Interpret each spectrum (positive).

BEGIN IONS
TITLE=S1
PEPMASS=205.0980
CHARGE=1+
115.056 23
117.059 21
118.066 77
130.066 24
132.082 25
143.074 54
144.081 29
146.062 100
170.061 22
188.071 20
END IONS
C11H12N2O2, seen as [M+H]+. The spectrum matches Tryptophan, NC(Cc1c[nH]c2ccccc12)C(=O)O (MSI level 2). Retention time: 161 s.
Peak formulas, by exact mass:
  118.066 = C8H8N+ from *c1c[nH]c2ccccc12
  130.066 = C9H8N+ indolylmethyl (quinolinium)
  132.082 = C9H10N+ from *Cc1c[nH]c2ccccc12
  144.081 = C10H10N+ (loss of CH3NO2)
  170.061 = C11H8NO+ (loss of H2O + NH3)
  188.071 = C11H10NO2+ (loss of NH3)

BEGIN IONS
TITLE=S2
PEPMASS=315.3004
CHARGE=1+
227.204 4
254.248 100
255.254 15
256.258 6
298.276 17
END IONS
Likely formula C18H38N2O2 ([M+H]+, ion C18H39N2O2+). (p = 0.99). Retention time: 412 s.
Peak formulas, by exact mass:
  254.248 = C16H32NO+ (loss of C2H7NO)
  298.276 = C18H36NO2+ (loss of NH3)
Structure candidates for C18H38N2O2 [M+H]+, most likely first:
  N-[2-(2-hydroxyethylamino)ethyl]tetradecanamide, CCCCCCCCCCCCCC(=O)NCCNCCO, p=30%
  N-(2-aminoethyl)-N-(2-hydroxyethyl)tetradecanamide, CCCCCCCCCCCCCC(=O)N(CCN)CCO, p=7%
  none of these, p=63%

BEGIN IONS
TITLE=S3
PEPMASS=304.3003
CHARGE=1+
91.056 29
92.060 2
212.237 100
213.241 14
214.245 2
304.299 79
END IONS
Benzododecinium, CCCCCCCCCCCC[N+](C)(C)Cc1ccccc1 or a close isomer (C21H38N, [M]+). Likely class: Benzene and substituted derivatives. (p = 0.97). Retention time: 461 s.
Peak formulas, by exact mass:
  91.056 = C7H7+
  212.237 = C14H30N+ (loss of C7H8)
  304.299 = C21H38N+ (precursor)
Structure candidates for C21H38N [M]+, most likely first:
  Benzododecinium, CCCCCCCCCCCC[N+](C)(C)Cc1ccccc1, p=97%
  none of these, p=3%

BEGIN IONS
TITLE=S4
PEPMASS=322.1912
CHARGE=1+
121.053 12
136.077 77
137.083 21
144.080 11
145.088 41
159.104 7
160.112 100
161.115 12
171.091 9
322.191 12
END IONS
Composition C20H24N3O+; not identified further. (p = 1.00). Retention time: 347 s.
Peak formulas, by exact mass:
  136.077 = C8H10NO+
  144.080 = C10H10N+
  160.112 = C11H14N+
  171.091 = C11H11N2+
  322.191 = C20H24N3O+ (precursor)

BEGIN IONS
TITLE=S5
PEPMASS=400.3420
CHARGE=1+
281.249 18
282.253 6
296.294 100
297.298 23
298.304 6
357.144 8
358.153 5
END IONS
Composition C23H46NO4+; not identified further. (p = 0.98). Retention time: 466 s.
Peak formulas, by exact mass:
  281.249 = C18H33O2+
  296.294 = C19H38NO+

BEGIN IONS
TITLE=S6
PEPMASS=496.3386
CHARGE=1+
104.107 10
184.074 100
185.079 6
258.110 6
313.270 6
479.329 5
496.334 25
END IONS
[M+H]+ of LPC 16:0, C24H50NO7P (rule-based lipid annotation). The spectrum gives chain length, not branching or attachment site. Retention time: 471 s.
Peak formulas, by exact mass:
  104.107 = C5H14NO+
  496.334 = C24H51NO7P+ (precursor)

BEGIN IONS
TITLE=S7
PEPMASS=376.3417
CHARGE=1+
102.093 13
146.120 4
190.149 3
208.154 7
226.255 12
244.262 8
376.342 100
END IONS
Composition C21H46NO4+; not identified further. (p = 0.99). Retention time: 384 s.
Peak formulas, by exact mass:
  102.093 = C5H12NO+
  208.154 = C9H22NO4+
  226.255 = C15H32N+
  244.262 = C15H34NO+
  376.342 = C21H46NO4+ (precursor)

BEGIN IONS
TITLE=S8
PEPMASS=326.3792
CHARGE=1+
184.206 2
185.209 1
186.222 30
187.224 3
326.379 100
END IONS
Didecyl-dimethylammonium, CCCCCCCCCC[N+](C)(C)CCCCCCCCCC or a close isomer (C22H48N, [M]+). Likely class: Organonitrogen compounds. (p = 0.96). Retention time: 528 s.
Peak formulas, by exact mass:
  184.206 = C12H26N+
  186.222 = C12H28N+
  326.379 = C22H48N+ (precursor)
Structure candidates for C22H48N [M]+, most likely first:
  Didecyl-dimethylammonium, CCCCCCCCCC[N+](C)(C)CCCCCCCCCC, p=96%
  none of these, p=4%

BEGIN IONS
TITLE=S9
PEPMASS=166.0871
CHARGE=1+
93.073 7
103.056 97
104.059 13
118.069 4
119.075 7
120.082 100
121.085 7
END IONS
Phenylalanine, NC(Cc1ccccc1)C(=O)O; C9H11NO2, [M+H]+. No standard was run. Likely class: Carboxylic acids and derivatives. (p = 0.92). Retention time: 59 s.
Peak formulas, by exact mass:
  103.056 = C8H7+ (loss of CH5NO2)
  120.082 = C8H10N+ phenylalanine immonium
Structure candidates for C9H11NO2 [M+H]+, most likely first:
  Phenylalanine, NC(Cc1ccccc1)C(=O)O, p=92%
  none of these, p=8%

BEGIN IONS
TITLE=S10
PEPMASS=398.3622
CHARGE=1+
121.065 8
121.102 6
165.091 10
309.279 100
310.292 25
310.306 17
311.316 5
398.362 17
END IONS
Composition C24H48NO3+; not identified further. Likely class: Fatty Acyls. (p = 0.98). Retention time: 514 s.
Peak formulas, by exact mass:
  121.065 = C8H9O+
  121.102 = C9H13+
  165.091 = C10H13O2+
  309.279 = C20H37O2+ (loss of C4H11NO)
  398.362 = C24H48NO3+ (precursor)
Structure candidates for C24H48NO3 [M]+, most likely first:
  CCCCCCCCC=CCCCCCCCC(=O)OCC[N+](C)(C)CCO, p=19%
  none of these, p=81%

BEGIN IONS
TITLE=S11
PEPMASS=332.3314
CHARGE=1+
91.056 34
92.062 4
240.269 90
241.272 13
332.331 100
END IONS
Benzyl-dimethyl-tetradecylammonium, CCCCCCCCCCCCCC[N+](C)(C)Cc1ccccc1 or a close isomer (C23H42N, [M]+). Likely class: Benzene and substituted derivatives. (p = 0.97). Retention time: 505 s.
Peak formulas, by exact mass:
  91.056 = C7H7+
  240.269 = C16H34N+ (loss of C7H8)
  332.331 = C23H42N+ (precursor)
Structure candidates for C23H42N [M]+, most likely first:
  Benzyl-dimethyl-tetradecylammonium, CCCCCCCCCCCCCC[N+](C)(C)Cc1ccccc1, p=97%
  none of these, p=3%

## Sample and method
Study organism: Homo sapiens
Mass spectrometer: maXis
Material: child mattress dust
Health: no asthma
Dataset: Mattress Dust
